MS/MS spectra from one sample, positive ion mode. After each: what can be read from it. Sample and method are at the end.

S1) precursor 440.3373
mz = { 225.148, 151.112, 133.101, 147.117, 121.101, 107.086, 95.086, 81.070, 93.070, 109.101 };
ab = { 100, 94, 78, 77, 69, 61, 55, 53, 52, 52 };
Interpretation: Likely formula C25H42O5 ([M+NH4]+, ion C25H46NO5+). Observed at 10.4 min.
Assigned peaks: 81.070 = C6H9+ | 93.070 = C7H9+ | 95.086 = C7H11+ | 107.086 = C8H11+ | 109.101 = C8H13+ | 121.101 = C9H13+ | 147.117 = C11H15+ | 151.112 = C10H15O+ | 225.148 = C13H21O3+

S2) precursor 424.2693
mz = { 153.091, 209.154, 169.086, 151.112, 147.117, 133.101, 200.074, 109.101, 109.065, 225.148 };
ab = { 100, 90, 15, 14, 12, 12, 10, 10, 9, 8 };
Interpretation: Likely formula C23H34O6 ([M+NH4]+, ion C23H38NO6+). Observed at 10.4 min.
Assigned peaks: 109.065 = C7H9O+ | 109.101 = C8H13+ | 147.117 = C11H15+ | 151.112 = C10H15O+ | 153.091 = C9H13O2+ | 169.086 = C9H13O3+ | 209.154 = C13H21O2+ | 225.148 = C13H21O3+ loss of C10H17NO3

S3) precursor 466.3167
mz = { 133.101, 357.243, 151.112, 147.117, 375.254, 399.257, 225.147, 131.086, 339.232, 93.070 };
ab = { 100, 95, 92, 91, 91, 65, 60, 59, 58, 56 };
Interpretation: Composition C26H44NO6+; not identified further. Observed at 10.4 min.
Assigned peaks: 93.070 = C7H9+ | 131.086 = C10H11+ | 147.117 = C11H15+ | 151.112 = C10H15O+ | 339.232 = C23H31O2+ loss of C3H13NO4 | 357.243 = C23H33O3+ loss of C3H11NO3 | 375.254 = C23H35O4+ loss of C3H9NO2

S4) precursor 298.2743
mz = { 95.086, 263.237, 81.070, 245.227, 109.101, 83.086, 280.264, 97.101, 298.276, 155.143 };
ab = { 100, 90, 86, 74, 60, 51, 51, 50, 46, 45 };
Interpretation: Composition C18H36NO2+; not identified further. Observed at 10.4 min.
Assigned peaks: 81.070 = C6H9+ | 83.086 = C6H11+ | 95.086 = C7H11+ | 97.101 = C7H13+ | 109.101 = C8H13+ loss of C10H23NO2 | 155.143 = C10H19O+ loss of C8H17NO | 245.227 = C18H29+ loss of 2 H2O + NH3 | 263.237 = C18H31O+ loss of H2O + NH3 | 280.264 = C18H34NO+ loss of H2O | 298.276 = precursor

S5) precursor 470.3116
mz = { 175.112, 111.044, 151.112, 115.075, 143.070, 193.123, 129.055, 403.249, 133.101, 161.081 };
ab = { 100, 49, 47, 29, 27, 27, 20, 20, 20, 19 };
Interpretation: Composition C25H44NO7+; not identified further. Observed at 10.4 min.
Assigned peaks: 111.044 = C6H7O2+ | 115.075 = C6H11O2+ | 129.055 = C6H9O3+ | 143.070 = C7H11O3+ | 151.112 = C10H15O+ | 161.081 = C7H13O4+ | 175.112 = C12H15O+ | 193.123 = C12H17O2+ | 403.249 = C24H35O5+ loss of CH9NO2

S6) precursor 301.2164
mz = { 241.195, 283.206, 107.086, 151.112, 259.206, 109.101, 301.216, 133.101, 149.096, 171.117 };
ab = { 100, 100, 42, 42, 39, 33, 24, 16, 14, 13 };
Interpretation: Composition C20H29O2+; not identified further. Observed at 10.4 min.
Assigned peaks: 107.086 = C8H11+ loss of C12H18O2 | 109.101 = C8H13+ loss of C12H16O2 | 149.096 = C10H13O+ loss of C10H16O | 151.112 = C10H15O+ loss of C10H14O | 171.117 = C13H15+ loss of C7H14O2 | 241.195 = C18H25+ loss of C2H4O2 | 259.206 = C18H27O+ loss of C2H2O | 283.206 = C20H27O+ loss of H2O | 301.216 = precursor

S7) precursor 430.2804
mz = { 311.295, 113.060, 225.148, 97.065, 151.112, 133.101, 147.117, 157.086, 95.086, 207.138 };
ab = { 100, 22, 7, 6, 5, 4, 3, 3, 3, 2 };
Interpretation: Likely formula C22H36O7 ([M+NH4]+, ion C22H40NO7+). Observed at 10.5 min.
Assigned peaks: 97.065 = C6H9O+ | 113.060 = C6H9O2+ | 151.112 = C10H15O+ | 225.148 = C13H21O3+ | 311.295 = C20H39O2+ loss of C2HNO5

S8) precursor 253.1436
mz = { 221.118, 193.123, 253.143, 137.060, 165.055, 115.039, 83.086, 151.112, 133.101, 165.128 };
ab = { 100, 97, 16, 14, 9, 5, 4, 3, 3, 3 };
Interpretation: Composition C14H21O4+; not identified further. Observed at 10.5 min.
Assigned peaks: 83.086 = C6H11+ loss of C8H10O4 | 115.039 = C5H7O3+ loss of C9H14O | 137.060 = C8H9O2+ loss of C6H12O2 | 165.055 = C9H9O3+ loss of C5H12O | 193.123 = C12H17O2+ loss of C2H4O2 | 221.118 = C13H17O3+ loss of CH4O | 253.143 = precursor

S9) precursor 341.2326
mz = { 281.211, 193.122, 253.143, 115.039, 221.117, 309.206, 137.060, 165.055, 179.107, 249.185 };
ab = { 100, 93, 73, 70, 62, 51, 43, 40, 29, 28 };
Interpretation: Likely formula C19H32O5 ([M+H]+, ion C19H33O5+). Observed at 10.5 min.
Assigned peaks: 115.039 = C5H7O3+ | 137.060 = C8H9O2+ | 165.055 = C9H9O3+ loss of C10H24O2 | 179.107 = C11H15O2+ loss of C8H18O3 | 193.122 = C12H17O2+ loss of C7H16O3 | 249.185 = C16H25O2+ loss of C3H8O3 | 253.143 = C14H21O4+ loss of C5H12O | 281.211 = C17H29O3+ loss of C2H4O2 | 309.206 = C18H29O4+ loss of CH4O

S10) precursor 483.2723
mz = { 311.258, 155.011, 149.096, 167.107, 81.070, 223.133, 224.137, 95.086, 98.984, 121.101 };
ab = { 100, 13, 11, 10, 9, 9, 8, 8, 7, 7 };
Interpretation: Likely formula C22H43O9P ([M+H]+, ion C22H44O9P+). Class: Glycerophospholipids. Observed at 10.5 min.
Assigned peaks: 81.070 = C6H9+ | 95.086 = C7H11+ | 98.984 = H4O4P+ | 121.101 = C9H13+ | 149.096 = C10H13O+ | 155.011 = C3H8O5P+ | 167.107 = C10H15O2+ | 223.133 = C13H19O3+ | 311.258 = C19H35O3+ loss of C3H9O6P

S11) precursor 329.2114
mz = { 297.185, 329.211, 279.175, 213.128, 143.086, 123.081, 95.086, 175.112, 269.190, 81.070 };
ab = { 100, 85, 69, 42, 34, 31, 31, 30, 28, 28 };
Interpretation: Composition C21H29O3+; not identified further. Observed at 10.5 min.
Assigned peaks: 81.070 = C6H9+ | 95.086 = C7H11+ | 123.081 = C8H11O+ | 143.086 = C11H11+ loss of C10H18O3 | 175.112 = C12H15O+ loss of C9H14O2 | 213.128 = C15H17O+ loss of C6H12O2 | 269.190 = C19H25O+ loss of C2H4O2 | 279.175 = C20H23O+ loss of CH6O2 | 297.185 = C20H25O2+ loss of CH4O | 329.211 = precursor

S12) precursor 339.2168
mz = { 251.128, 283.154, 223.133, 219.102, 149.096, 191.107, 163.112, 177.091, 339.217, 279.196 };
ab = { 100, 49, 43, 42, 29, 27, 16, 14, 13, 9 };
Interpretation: Composition C19H31O5+; not identified further. Observed at 10.5 min.
Assigned peaks: 149.096 = C10H13O+ loss of C9H18O4 | 163.112 = C11H15O+ loss of C8H16O4 | 177.091 = C11H13O2+ loss of C8H18O3 | 191.107 = C12H15O2+ loss of C7H16O3 | 223.133 = C13H19O3+ loss of C6H12O2 | 251.128 = C14H19O4+ loss of C5H12O | 279.196 = C17H27O3+ loss of C2H4O2 | 283.154 = C15H23O5+ loss of C4H8 | 339.217 = precursor

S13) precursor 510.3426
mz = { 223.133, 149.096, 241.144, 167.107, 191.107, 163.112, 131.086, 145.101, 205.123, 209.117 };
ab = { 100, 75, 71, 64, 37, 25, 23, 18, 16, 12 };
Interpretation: Likely formula C28H44O7 ([M+NH4]+, ion C28H48NO7+). Observed at 10.6 min.
Assigned peaks: 131.086 = C10H11+ | 145.101 = C11H13+ | 149.096 = C10H13O+ | 163.112 = C11H15O+ | 167.107 = C10H15O2+ | 191.107 = C12H15O2+ | 205.123 = C13H17O2+ | 209.117 = C12H17O3+ | 223.133 = C13H19O3+ | 241.144 = C13H21O4+

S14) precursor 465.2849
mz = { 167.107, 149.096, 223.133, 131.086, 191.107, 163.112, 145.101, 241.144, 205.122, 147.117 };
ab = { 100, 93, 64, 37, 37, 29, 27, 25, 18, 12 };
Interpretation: Composition C26H41O7+; not identified further. Observed at 10.6 min.
Assigned peaks: 131.086 = C10H11+ | 145.101 = C11H13+ | 147.117 = C11H15+ | 149.096 = C10H13O+ | 163.112 = C11H15O+ | 167.107 = C10H15O2+ | 191.107 = C12H15O2+ | 205.122 = C13H17O2+ | 223.133 = C13H19O3+ | 241.144 = C13H21O4+

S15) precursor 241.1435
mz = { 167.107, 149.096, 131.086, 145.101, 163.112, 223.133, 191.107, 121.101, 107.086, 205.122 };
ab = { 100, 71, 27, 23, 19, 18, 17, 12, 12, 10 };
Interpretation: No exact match. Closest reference: Methyl jasmonate, CCC=CCC1C(=O)CCC1CC(=O)OC ([M+H]+ 225.1485), shifted by +15.9949 (+O). So [M+H]+ of C13H20O4. Treat the relationship as a lead only. May be an in-source fragment of S13. Observed at 10.6 min.
Assigned peaks: 107.086 = C8H11+ loss of C5H10O4 | 121.101 = C9H13+ loss of C4H8O4 | 131.086 = C10H11+ loss of C3H10O4 | 149.096 = C10H13O+ loss of C3H8O3 | 163.112 = C11H15O+ loss of C2H6O3 | 167.107 = C10H15O2+ loss of C3H6O2 | 191.107 = C12H15O2+ loss of CH6O2 | 223.133 = C13H19O3+ loss of H2O

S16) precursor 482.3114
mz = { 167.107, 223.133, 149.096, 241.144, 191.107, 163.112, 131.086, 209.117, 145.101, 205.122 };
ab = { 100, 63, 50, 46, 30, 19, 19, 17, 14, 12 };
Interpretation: Likely formula C26H40O7 ([M+NH4]+, ion C26H44NO7+). Observed at 10.6 min.
Assigned peaks: 131.086 = C10H11+ | 145.101 = C11H13+ | 149.096 = C10H13O+ | 163.112 = C11H15O+ | 167.107 = C10H15O2+ | 191.107 = C12H15O2+ | 205.122 = C13H17O2+ | 209.117 = C12H17O3+ | 223.133 = C13H19O3+ | 241.144 = C13H21O4+

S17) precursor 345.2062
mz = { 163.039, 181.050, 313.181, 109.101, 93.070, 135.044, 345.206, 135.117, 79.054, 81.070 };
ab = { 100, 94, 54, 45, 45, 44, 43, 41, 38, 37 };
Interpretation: Composition C21H29O4+; not identified further. Observed at 10.6 min.
Assigned peaks: 79.054 = C6H7+ | 81.070 = C6H9+ | 93.070 = C7H9+ | 109.101 = C8H13+ | 135.044 = C8H7O2+ | 135.117 = C10H15+ | 163.039 = C9H7O3+ loss of C12H22O | 181.050 = C9H9O4+ loss of C12H20 | 313.181 = C20H25O3+ loss of CH4O | 345.206 = precursor

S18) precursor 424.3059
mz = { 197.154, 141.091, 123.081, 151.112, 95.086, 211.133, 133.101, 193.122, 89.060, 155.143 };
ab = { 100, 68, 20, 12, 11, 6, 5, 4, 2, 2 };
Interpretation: Likely formula C24H38O5 ([M+NH4]+, ion C24H42NO5+). Observed at 10.6 min.
Assigned peaks: 95.086 = C7H11+ | 123.081 = C8H11O+ | 141.091 = C8H13O2+ | 151.112 = C10H15O+ | 197.154 = C12H21O2+ | 211.133 = C12H19O3+

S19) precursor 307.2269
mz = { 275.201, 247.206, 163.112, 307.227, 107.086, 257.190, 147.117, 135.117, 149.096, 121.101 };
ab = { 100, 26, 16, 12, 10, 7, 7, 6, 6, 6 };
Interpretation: Likely formula C19H30O3 ([M+H]+, ion C19H31O3+). Observed at 10.6 min.
Assigned peaks: 107.086 = C8H11+ | 121.101 = C9H13+ loss of C10H18O3 | 135.117 = C10H15+ loss of C9H16O3 | 147.117 = C11H15+ loss of C8H16O3 | 149.096 = C10H13O+ loss of C9H18O2 | 163.112 = C11H15O+ loss of C8H16O2 | 247.206 = C17H27O+ loss of C2H4O2 | 257.190 = C18H25O+ loss of CH6O2 | 275.201 = C18H27O2+ loss of CH4O | 307.227 = precursor

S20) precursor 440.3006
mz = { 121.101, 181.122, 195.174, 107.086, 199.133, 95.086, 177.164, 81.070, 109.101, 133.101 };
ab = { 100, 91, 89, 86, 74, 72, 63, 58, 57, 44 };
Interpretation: Likely formula C24H38O6 ([M+NH4]+, ion C24H42NO6+). Observed at 10.6 min.
Assigned peaks: 81.070 = C6H9+ | 95.086 = C7H11+ | 107.086 = C8H11+ | 109.101 = C8H13+ | 121.101 = C9H13+ | 177.164 = C13H21+ | 181.122 = C11H17O2+ | 195.174 = C13H23O+ | 199.133 = C11H19O3+

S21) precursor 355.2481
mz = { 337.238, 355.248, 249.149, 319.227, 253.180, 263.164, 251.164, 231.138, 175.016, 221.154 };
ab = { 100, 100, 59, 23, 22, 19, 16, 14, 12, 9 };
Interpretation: Likely formula C20H34O5 ([M+H]+, ion C20H35O5+). Observed at 10.6 min.
Assigned peaks: 221.154 = C14H21O2+ loss of C6H14O3 | 251.164 = C15H23O3+ loss of C5H12O2 | 253.180 = C15H25O3+ loss of C5H10O2 | 319.227 = C20H31O3+ loss of 2 H2O | 337.238 = C20H33O4+ loss of H2O | 355.248 = precursor

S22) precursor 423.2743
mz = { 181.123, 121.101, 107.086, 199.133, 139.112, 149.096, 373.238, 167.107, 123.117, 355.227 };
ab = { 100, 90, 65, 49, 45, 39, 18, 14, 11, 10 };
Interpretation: Composition C24H39O6+; not identified further. Observed at 10.7 min.
Assigned peaks: 107.086 = C8H11+ | 121.101 = C9H13+ | 123.117 = C9H15+ | 139.112 = C9H15O+ | 149.096 = C10H13O+ | 167.107 = C10H15O2+ | 181.123 = C11H17O2+ | 199.133 = C11H19O3+ | 355.227 = C23H31O3+ loss of CH8O3 | 373.238 = C23H33O4+ loss of CH6O2

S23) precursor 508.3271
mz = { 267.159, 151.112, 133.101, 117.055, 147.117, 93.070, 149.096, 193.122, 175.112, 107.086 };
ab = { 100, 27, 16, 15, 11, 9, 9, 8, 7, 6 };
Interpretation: Composition C28H46NO7+; not identified further. Observed at 10.7 min.
Assigned peaks: 93.070 = C7H9+ | 107.086 = C8H11+ | 117.055 = C5H9O3+ | 147.117 = C11H15+ | 149.096 = C10H13O+ | 151.112 = C10H15O+ | 175.112 = C12H15O+ | 193.122 = C12H17O2+ | 267.159 = C15H23O4+

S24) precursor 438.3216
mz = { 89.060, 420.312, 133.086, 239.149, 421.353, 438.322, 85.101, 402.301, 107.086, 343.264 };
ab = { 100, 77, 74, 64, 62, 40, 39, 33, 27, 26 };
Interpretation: Composition C25H44NO5+; not identified further. Observed at 10.7 min.
Assigned peaks: 85.101 = C6H13+ | 107.086 = C8H11+ | 343.264 = C23H35O2+ loss of C2H9NO3 | 402.301 = C25H40NO3+ loss of 2 H2O | 420.312 = C25H42NO4+ loss of H2O | 438.322 = precursor

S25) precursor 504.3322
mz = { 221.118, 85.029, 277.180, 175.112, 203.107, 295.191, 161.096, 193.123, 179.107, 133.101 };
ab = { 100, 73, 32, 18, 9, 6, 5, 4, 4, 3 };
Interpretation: Composition C29H46NO6+; not identified further. Observed at 10.7 min.
Assigned peaks: 85.029 = C4H5O2+ | 161.096 = C11H13O+ | 175.112 = C12H15O+ | 193.123 = C12H17O2+ | 203.107 = C13H15O2+ | 221.118 = C13H17O3+ | 277.180 = C17H25O3+ | 295.191 = C17H27O4+

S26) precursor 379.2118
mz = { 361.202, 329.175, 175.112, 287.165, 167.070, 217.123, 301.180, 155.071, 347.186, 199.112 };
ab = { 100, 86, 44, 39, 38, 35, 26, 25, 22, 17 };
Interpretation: Composition C21H31O6+; not identified further. Observed at 10.7 min.
Assigned peaks: 155.071 = C8H11O3+ | 167.070 = C9H11O3+ | 175.112 = C12H15O+ | 199.112 = C14H15O+ loss of C7H16O5 | 217.123 = C14H17O2+ loss of C7H14O4 | 287.165 = C18H23O3+ loss of C3H8O3 | 301.180 = C19H25O3+ loss of C2H6O3 | 329.175 = C20H25O4+ loss of CH6O2 | 347.186 = C20H27O5+ loss of CH4O | 361.202 = C21H29O5+ loss of H2O

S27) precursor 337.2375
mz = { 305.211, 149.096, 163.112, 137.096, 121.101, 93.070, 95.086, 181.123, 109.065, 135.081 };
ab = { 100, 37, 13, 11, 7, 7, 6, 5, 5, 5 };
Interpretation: Composition C20H33O4+; not identified further. Observed at 10.7 min.
Assigned peaks: 93.070 = C7H9+ | 95.086 = C7H11+ | 109.065 = C7H9O+ | 121.101 = C9H13+ | 135.081 = C9H11O+ | 137.096 = C9H13O+ | 149.096 = C10H13O+ loss of C10H20O3 | 163.112 = C11H15O+ loss of C9H18O3 | 181.123 = C11H17O2+ loss of C9H16O2 | 305.211 = C19H29O3+ loss of CH4O

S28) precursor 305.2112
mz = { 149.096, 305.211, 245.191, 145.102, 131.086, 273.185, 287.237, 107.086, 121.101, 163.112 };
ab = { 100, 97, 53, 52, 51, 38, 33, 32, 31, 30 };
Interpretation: Composition C19H29O3+; not identified further. Possibly an in-source product of S27. Observed at 10.8 min.
Assigned peaks: 107.086 = C8H11+ loss of C11H18O3 | 121.101 = C9H13+ loss of C10H16O3 | 131.086 = C10H11+ loss of C9H18O3 | 145.102 = C11H13+ loss of C8H16O3 | 149.096 = C10H13O+ loss of C9H16O2 | 163.112 = C11H15O+ loss of C8H14O2 | 245.191 = C17H25O+ loss of C2H4O2 | 273.185 = C18H25O2+ loss of CH4O | 305.211 = precursor

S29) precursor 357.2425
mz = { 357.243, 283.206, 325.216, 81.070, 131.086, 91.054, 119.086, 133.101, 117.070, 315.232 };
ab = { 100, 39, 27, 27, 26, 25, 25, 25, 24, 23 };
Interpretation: Composition C23H33O3+; not identified further. Observed at 10.8 min.
Assigned peaks: 81.070 = C6H9+ | 91.054 = C7H7+ | 117.070 = C9H9+ | 119.086 = C9H11+ | 131.086 = C10H11+ | 283.206 = C20H27O+ loss of C3H6O2 | 315.232 = C21H31O2+ loss of C2H2O | 325.216 = C22H29O2+ loss of CH4O | 357.243 = precursor

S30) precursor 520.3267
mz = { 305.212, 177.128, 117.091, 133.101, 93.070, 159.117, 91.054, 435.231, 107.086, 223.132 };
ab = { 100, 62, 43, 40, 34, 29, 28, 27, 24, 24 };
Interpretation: Composition C29H46NO7+; not identified further. Observed at 10.8 min.
Assigned peaks: 91.054 = C7H7+ | 93.070 = C7H9+ | 107.086 = C8H11+ | 117.091 = C6H13O2+ | 159.117 = C12H15+ | 177.128 = C12H17O+ | 223.132 = C13H19O3+ | 305.212 = C19H29O3+

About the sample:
Source given for the study: Ocean Environmental Samples
Mass spectrometer: Q Exactive
Sample: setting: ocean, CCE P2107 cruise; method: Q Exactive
Project: 220420 CCEP2107JA EnvMetabOrbi
